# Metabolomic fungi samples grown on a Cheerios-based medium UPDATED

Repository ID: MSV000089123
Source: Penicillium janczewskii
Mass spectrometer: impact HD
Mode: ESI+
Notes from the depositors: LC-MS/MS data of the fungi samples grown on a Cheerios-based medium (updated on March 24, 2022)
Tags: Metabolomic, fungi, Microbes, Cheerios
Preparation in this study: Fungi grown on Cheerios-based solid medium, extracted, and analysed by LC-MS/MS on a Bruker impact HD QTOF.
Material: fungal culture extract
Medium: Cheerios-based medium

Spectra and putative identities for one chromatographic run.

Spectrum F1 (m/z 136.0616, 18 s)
92.0244 266 C4H2N3+ (CH4N2 lost)
95.0083 42
109.0521 38
119.0344 999 C5H3N4+ (NH3 lost)
120.0403 64
136.0617 602 C5H6N5+ precursor
-> The ion is C5H6N5+. Likely class: Imidazopyrimidines.

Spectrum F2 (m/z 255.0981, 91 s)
91.0539 36
107.0846 70 C8H11+
118.0633 59
119.0735 145 C8H9N+•
123.0807 45 C8H11O+
130.0633 148
131.0735 404 C9H9N+•
132.0556 77
132.0784 36
137.0943 56
151.0631 39
159.1144 42
160.0641 60
161.0944 33
165.0662 999 C8H9N2O2+ (C3H6O3 lost)
166.0677 105
172.9898 33
177.0660 76 C9H9N2O2+ (C2H6O3 lost)
195.0758 151 C9H11N2O3+ (C2H4O2 lost)
-> The ion is C11H15N2O5+.

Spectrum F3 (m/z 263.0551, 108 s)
109.0652 77
119.0864 64
123.0804 77
137.0598 84
147.0439 115 C9H7O2+
149.0208 79
149.0596 58 C9H9O2+
161.0589 250 C10H9O2+
165.0531 80
175.0406 158
177.0169 138
177.0548 122 C10H9O3+ (C3H2O3 lost)
179.0345 112 C9H7O4+ (C4H4O2 lost)
189.0567 80
193.0490 231 C10H9O4+ (C3H2O2 lost)
203.0323 109
205.0135 719
205.0883 67
206.0126 51
217.0463 226
219.0298 49
219.0660 150
221.0450 970 C11H9O5+ (C2H2O lost)
222.0452 83
227.1261 57
245.0444 999 C13H9O5+ (H2O lost)
246.0478 121
261.1325 143
-> Likely formula C13H10O6 ([M+H]+, ion C13H11O6+).
Ranked candidates for C13H10O6 [M+H]+: CC1=CC(=O)C(=Cc2c(O)cc(C)oc2=O)C(=O)O1 0.17 | CC(=O)C=C(O)c1cc2c(=O)oc(C)cc2oc1=O 0.04 | something else 0.79

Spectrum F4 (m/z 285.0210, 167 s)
65.0402 20
80.0486 38 C5H6N+
92.0490 761 C6H6N+ (*c1ccc(N)cc1)
93.0542 35
97.0644 16
106.0670 14
108.0439 999 C6H6NO+
109.0481 65
110.0601 79 C6H8NO+
115.0720 10
120.0559 27 C6H6N3+
123.0771 20
130.0162 121 C4H5ClN3+ (*Nc1ccc(Cl)nn1)
132.0134 14
137.0955 11
156.0115 724 C6H6NO2S+ (*S(=O)(=O)c1ccc(N)cc1)
157.0124 52
158.0096 13
184.0736 15
209.0747 13
219.0423 17
285.0190 18 C10H10ClN4O2S+ precursor
-> C10H9ClN4O2S, seen as [M+H]+. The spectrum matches Sulfachloropyridazine, Nc1ccc(S(=O)(=O)Nc2ccc(Cl)nn2)cc1 (MSI level 2).

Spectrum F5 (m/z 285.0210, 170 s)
92.0494 775 C6H6N+
93.0484 39
93.0698 43
107.0838 40
108.0439 999 C6H6NO+
109.0475 68
110.0592 96 C6H8NO+
119.0847 44
120.0569 87
123.0439 85
123.0791 73
123.1159 65
130.0150 134
131.0480 58
132.0138 38
137.0583 72
147.0444 35
153.0535 39
156.0111 702 C6H6NO2S+
157.0151 48
161.0982 40
163.0774 41
167.0125 40
193.0657 43
195.0805 121
223.0741 85
241.0847 57
-> Tentative: Sulfachloropyridazine (C10H9ClN4O2S, [M+H]+), Nc1ccc(S(=O)(=O)Nc2ccc(Cl)nn2)cc1, or a close isomer.

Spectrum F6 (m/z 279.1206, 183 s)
81.0724 66
82.0656 66
97.0630 65 C4H10NaO+
111.0425 59
113.0566 77 C4H10NaO2+
123.0795 298 C8H11O+
143.0848 88 C11H11+
149.0231 55 C8H5O3+
151.0710 81
161.0962 55 C11H13O+
164.1045 150
171.0535 55
177.1276 57 C12H17O+
199.0800 56
208.0973 90
217.0798 65
218.1138 141
219.0659 64
242.0343 85
277.1414 64
279.1204 999 C13H20NaO5+ precursor
-> Likely formula C13H20O5 ([M+Na]+, ion C13H20NaO5+). Another ion of the same compound would help confirm this.

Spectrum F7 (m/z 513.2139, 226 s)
103.0548 33
120.0810 63 C8H10N+
123.0410 26
131.0485 273 C9H7O+
131.0852 35
133.0270 39
145.0760 200 C9H9N2+
157.0757 31
161.0587 28
175.0757 23
209.0791 20
231.1377 83 C15H19O2+
232.1402 22
233.1075 67 C16H13N2+
247.1225 29
261.1031 256
262.1078 71
263.1169 77 C17H15N2O+
267.1190 18
275.1185 999 C18H15N2O+
276.1213 199
277.1238 21
330.1243 50
386.1389 22
477.1947 48
478.1970 26
495.2024 159 C29H27N4O4+ (H2O lost)
496.2080 69
-> Likely formula C29H28N4O5 ([M+H]+, ion C29H29N4O5+). Likely class: Carboxylic acids and derivatives.

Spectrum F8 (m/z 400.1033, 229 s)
91.0536 56 C7H7+
132.0804 106 C9H10N+
146.0602 170
233.0707 74
241.0491 58
258.0525 146 C15H7F3N+
259.0607 614
260.0624 112
261.0627 60
269.0446 55
285.0381 130
292.1062 128
297.0378 147
297.0776 52
298.0421 57
311.1282 258
312.1302 87
315.0505 526
316.0532 69
323.1166 133
325.0343 999
326.0371 155
327.0379 46
343.0461 52 C14H11F3N2O3P+ (C3H7N lost)
353.0654 69
353.1379 190
382.0923 118
400.1021 509 C17H18F3N3O3P+ precursor
-> Ion C17H18F3N3O3P+; neutral C17H17F3N3O3P, RDBE 10; structure open.

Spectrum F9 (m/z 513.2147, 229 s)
103.0545 36
106.0639 41
120.0768 44 C3H10N3O2+
123.0401 58
131.0488 225 C9H7O+
145.0752 142 C9H9N2+
181.0822 34
183.0620 35
197.0796 31
221.1115 35
233.1076 123 C16H13N2+
237.1095 46
247.1242 33
253.1104 44
261.1028 342 C17H13N2O+
262.1076 62
263.1197 82
267.1223 39
275.1177 999 C18H15N2O+
276.1212 191
277.1227 32
281.1391 31
295.1541 34
330.1232 70 C20H16N3O2+
358.9486 28
477.1946 62
495.2034 159 C29H27N4O4+ (H2O lost)
496.2055 63
-> Likely formula C29H28N4O5 ([M+H]+, ion C29H29N4O5+). Likely class: Carboxylic acids and derivatives.

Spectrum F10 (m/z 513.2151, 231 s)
123.0400 62
123.0812 93 C8H11O+
131.0488 312 C9H7O+
137.0567 100
139.0746 77 C8H11O2+
145.0763 159 C9H9N2+
155.0690 60
181.0848 103 C10H13O3+
197.0789 69
209.0785 102 C9H11N3O3+•
233.1091 186
237.1090 68
247.1216 61 C17H15N2+
251.1303 70
253.1059 63 C13H17O5+
261.1028 338 C17H13N2O+
262.1045 128
263.1174 104 C17H15N2O+
275.1180 999 C18H15N2O+
276.1209 304
295.1529 69
309.1691 60
325.1624 82
329.1604 78 C17H21N4O3+
330.1269 97 C25H16N+
477.1970 93
495.2062 168
496.2077 71
-> Likely formula C29H28N4O5 ([M+H]+, ion C29H29N4O5+). Likely class: Carboxylic acids and derivatives.

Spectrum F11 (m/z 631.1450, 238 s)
215.0341 65 C12H7O4+
259.0234 113 C13H7O6+
275.0555 999 C14H11O6+
276.0584 164
301.0343 743 C15H9O7+
302.0377 121
313.1064 114 C18H17O5+
341.0281 106 C17H9O8+
363.0875 291
459.0692 75 C25H15O9+
487.0676 146
497.0496 91
499.0669 110 C27H15O10+
515.0611 483 C27H15O11+
516.0643 167
517.0766 207 C27H17O11+
543.0568 374 C28H15O12+ (C5H12O lost)
544.0605 154
567.1290 266 C32H23O10+ (CH2O2 + H2O lost)
568.1327 112
577.1139 149 C33H21O10+ (3 H2O lost)
585.1386 115 C32H25O11+ (CH2O2 lost)
595.1240 793 C33H23O11+ (2 H2O lost)
596.1279 283
613.1345 823 C33H25O12+ (H2O lost)
614.1369 292
615.1411 69
631.1461 89 C33H27O13+ precursor
-> Likely formula C33H26O13 ([M+H]+, ion C33H27O13+).

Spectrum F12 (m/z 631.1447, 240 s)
215.0333 85 C12H7O4+
259.0246 113
275.0549 999 C14H11O6+
276.0583 146
301.0346 836 C15H9O7+
302.0373 152
313.1077 107 C18H17O5+
341.0298 81 C17H9O8+
363.0874 292
459.0719 62 C25H15O9+
487.0660 150 C26H15O10+
497.0501 64
499.0634 89 C27H15O10+
515.0610 465 C27H15O11+
516.0632 142
517.0769 213 C27H17O11+
518.0774 68
543.0562 408 C28H15O12+ (C5H12O lost)
544.0590 122
567.1291 286 C32H23O10+ (CH2O2 + H2O lost)
568.1332 120
577.1129 142 C33H21O10+ (3 H2O lost)
585.1404 127 C32H25O11+ (CH2O2 lost)
595.1241 717 C33H23O11+ (2 H2O lost)
596.1277 262
597.1304 75
613.1344 702 C33H25O12+ (H2O lost)
614.1376 290
-> Likely formula C33H26O13 ([M+H]+, ion C33H27O13+).

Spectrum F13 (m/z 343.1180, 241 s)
213.0549 29 C13H9O3+
231.0667 8
233.0446 39 C12H9O5+
241.0493 10
257.0813 9
259.0605 94 C14H11O5+ (C5H8O lost)
260.0645 16
271.0593 19
275.0563 24
287.0554 621 C15H11O6+ (C4H8 lost)
288.0588 112
289.0616 15
299.0544 7
301.0710 288 C16H13O6+ (C3H6 lost)
302.0742 50
303.0772 8
313.0718 12
343.1181 999 C19H19O6+ precursor
-> Likely formula C19H18O6 ([M+H]+, ion C19H19O6+).
Ranked candidates for C19H18O6 [M+H]+: C=CC(C)(C)c1c(O)c2c3c(c(O)cc(C)c3c1O)C(O)=C(O)C2=O 0.19 | 1,4,6-Trihydroxy-5-methoxy-7-prenylxanthone, COc1c(O)c(CC=C(C)C)cc2c(=O)c3c(O)ccc(O)c3oc12 0.07 | Umbilicaxanthone A, COc1cc(CC=C(C)C)c(O)c2c(=O)c3cc(O)cc(O)c3oc12 0.07 | something else 0.67

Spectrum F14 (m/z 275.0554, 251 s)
158.0366 19
163.9920 18
173.0594 18 C11H9O2+
176.0459 72 C10H8O3+•
177.0550 18 C10H9O3+ (C4H2O3 lost)
183.0421 26
186.9977 62
196.0036 33
201.0547 58 C12H9O3+ (C2H2O3 lost)
202.9983 44
204.0009 18
204.0409 36 C11H8O4+•
208.0095 86
211.0386 23 C13H7O3+ (CH2O2 + H2O lost)
212.0405 15
214.0235 29
217.0137 25
229.0488 151 C13H9O4+ (CH2O2 lost)
230.0533 32
231.0287 29 C12H7O5+ (C2H4O lost)
232.0362 300 C12H8O5+•
233.0413 64
239.0286 21
245.0494 23
257.0450 101 C14H9O5+ (H2O lost)
260.0320 79 C13H8O6+•
261.0391 31 C13H9O6+ (CH2 lost)
275.0549 999 C14H11O6+ precursor
-> The ion is C14H11O6+.

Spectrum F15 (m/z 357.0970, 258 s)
219.0282 24
245.0445 99 C13H9O5+
261.0393 80 C13H9O6+ (C6H8O lost)
269.0456 24
273.0392 487 C14H9O6+ (C5H8O lost)
274.0430 85
287.0550 176 C15H11O6+ (C4H6O lost)
288.0586 33
289.0354 26
291.0499 40
296.0688 42
297.0735 23
299.0551 23
300.0616 38
303.0503 41 C15H11O7+ (C4H6 lost)
311.0911 231 C18H15O5+ (CH2O2 lost)
312.0955 43
313.0702 34
314.0787 136 C17H14O6+•
315.0848 44
317.0658 23
327.0864 50 C18H15O6+ (CH2O lost)
329.1024 999 C18H17O6+ (CO lost)
330.1056 194
331.1086 25
342.0735 277 C18H14O7+•
343.0771 63
357.0974 257 C19H17O7+ precursor
-> The ion is C19H17O7+.

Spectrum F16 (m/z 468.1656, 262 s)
283.0605 82 C16H11O5+
311.0558 90 C17H11O6+
313.0725 85
339.0497 102 C18H11O7+
341.0291 268 C17H9O8+
341.0640 104 C18H13O7+
342.0313 75
352.0820 67 C19H14NO6+
354.0997 60
363.1201 84
365.1035 64 C24H15NO3+•
370.0924 227 C19H16NO7+ (C6H10O lost)
380.0767 86 C20H14NO7+ (C5H12O lost)
381.1343 78 C22H21O6+ (C3H5NO2 lost)
382.0921 79 C20H16NO7+ (C5H10O lost)
383.1124 61 C21H19O7+ (C4H7NO lost)
391.1183 90 C23H19O6+ (C2H7NO2 lost)
398.0876 469 C20H16NO8+ (C5H10 lost)
399.0916 184
400.1029 85 C20H18NO8+ (C5H8 lost)
408.1097 203
409.1261 194 C23H21O7+ (C2H5NO lost)
410.1316 70
432.1438 69 C25H22NO6+ (2 H2O lost)
437.1257 60
450.1554 233 C25H24NO7+ (H2O lost)
451.1604 66
468.1668 999 C25H26NO8+ precursor
-> Tentative composition C25H26NO8+.

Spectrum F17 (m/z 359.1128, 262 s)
246.0513 18
261.0393 14
274.0474 931 C14H10O6+•
275.0511 190
276.0526 23
286.0479 14
289.0710 999 C15H13O6+ (C4H6O lost)
290.0746 194
291.0758 36
301.0706 31
303.0502 37
313.0712 11
317.0659 17
327.0865 72 C18H15O6+ (CH4O lost)
328.0901 15
342.1091 12
357.1340 42
359.1138 78 C19H19O7+ precursor
-> Likely formula C19H18O7 ([M+H]+, ion C19H19O7+).

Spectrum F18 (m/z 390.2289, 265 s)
114.0909 110 C6H12NO+
117.0691 102 C9H9+
131.0488 137 C9H7O+
131.0853 999 C10H11+
132.0886 131
133.0280 953 C8H5O2+
134.0311 86
143.0487 84 C10H7O+
143.0852 88 C11H11+
145.1011 428 C11H13+
147.0439 104 C9H7O2+
149.0594 230 C9H9O2+
159.0803 116 C11H11O+
161.0597 466 C10H9O2+
163.0383 370 C9H7O3+
163.0750 73 C10H11O2+
171.0811 90 C12H11O+
175.0754 92 C11H11O2+
181.0495 142 C9H9O4+
185.1322 99 C14H17+
187.1483 74 C14H19+
189.0910 89 C12H13O2+
195.1164 108 C15H15+
203.1430 76 C14H19O+
213.1281 169
231.1382 649 C15H19O2+
232.1417 106
376.2597 380
-> The ion is C22H32NO5+.

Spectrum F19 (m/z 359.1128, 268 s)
245.0451 13
249.0390 22 C12H9O6+
257.0438 40 C14H9O5+
261.0414 33
273.0387 14 C14H9O6+ (C5H10O lost)
274.0467 114 C14H10O6+•
275.0539 55 C14H11O6+ (C5H8O lost)
285.0381 33 C15H9O6+ (C4H10O lost)
286.0442 15
289.0708 112 C15H13O6+ (C4H6O lost)
290.0745 21
291.0500 34 C14H11O7+ (C5H8 lost)
299.0544 13
301.0717 35
302.0727 12
303.0501 348 C15H11O7+ (C4H8 lost)
304.0548 59
311.0923 17
313.1106 13
317.0659 160 C16H13O7+ (C3H6 lost)
318.0701 33
326.0789 23
327.0864 59 C18H15O6+ (CH4O lost)
329.0997 22
341.1001 12
357.1000 13
357.1356 28
359.1132 999 C19H19O7+ precursor
-> Likely formula C19H18O7 ([M+H]+, ion C19H19O7+).

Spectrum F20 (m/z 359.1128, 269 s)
229.0483 9
230.0574 8
249.0399 29 C12H9O6+
257.0431 23 C14H9O5+
258.0511 10
261.0399 16 C13H9O6+ (C6H10O lost)
273.0748 10
274.0483 32
275.0556 56 C14H11O6+ (C5H8O lost)
285.0392 32 C15H9O6+ (C4H10O lost)
286.0470 27
289.0345 13
289.0705 36 C15H13O6+ (C4H6O lost)
290.0751 8
291.0503 25 C14H11O7+ (C5H8 lost)
299.0551 10
301.0709 74 C16H13O6+ (C3H6O lost)
302.0744 17
303.0504 396 C15H11O7+ (C4H8 lost)
304.0541 61
311.0901 13
317.0661 167 C16H13O7+ (C3H6 lost)
318.0695 33
327.0857 21 C18H15O6+ (CH4O lost)
329.0686 11
329.1026 11
357.1344 17
359.1130 999 C19H19O7+ precursor
-> Likely formula C19H18O7 ([M+H]+, ion C19H19O7+).

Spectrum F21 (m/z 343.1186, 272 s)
91.0549 142 C7H7+
95.0489 75 C6H7O+
105.0691 224 C8H9+
107.0486 55 C7H7O+
119.0483 102 C8H7O+
131.0848 47 C10H11+
133.1014 453 C10H13+
134.1043 41
137.0607 46
146.0711 69
161.0966 96 C11H13O+
213.0562 40
233.0454 79
241.0512 43
257.0437 107 C14H9O5+ (C5H10O lost)
259.0600 203 C14H11O5+ (C5H8O lost)
275.0550 406 C14H11O6+ (C5H8 lost)
276.0569 51
287.0550 995 C15H11O6+ (C4H8 lost)
288.0585 172
299.0592 45
301.0713 404 C16H13O6+ (C3H6 lost)
302.0725 114
311.0547 54
313.1042 63
326.0791 134
341.1026 178
343.1179 999 C19H19O6+ precursor
-> Likely formula C19H18O6 ([M+H]+, ion C19H19O6+).
Ranked candidates for C19H18O6 [M+H]+: C=CC(C)(C)c1c(O)c2c3c(c(O)c(O)c(O)c3c1O)C(=O)C=C2C 0.07 | isocudraniaxanthone B, C=CC(C)(C)c1c(OC)cc(O)c2c(=O)c3ccc(O)c(O)c3oc12 0.05 | something else 0.88

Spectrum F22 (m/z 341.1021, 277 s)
201.0542 13
229.0497 63 C13H9O4+
239.0338 11
243.0654 21
245.0441 13
253.0501 25
257.0444 697 C14H9O5+ (C5H8O lost)
258.0479 112
259.0542 16
271.0600 246 C15H11O5+ (C4H6O lost)
272.0639 40
275.0553 14
280.0745 11
283.0593 19
287.0551 55 C15H11O6+ (C4H6 lost)
295.0971 19
298.0835 52
299.0558 20
299.0883 18
301.0723 20
311.0566 16
313.1074 999 C18H17O5+ (CO lost)
314.1108 168
315.1141 22
326.0788 916 C18H14O6+•
327.0825 179
328.0854 27
341.1024 523 C19H17O6+ precursor
-> The ion is C19H17O6+.
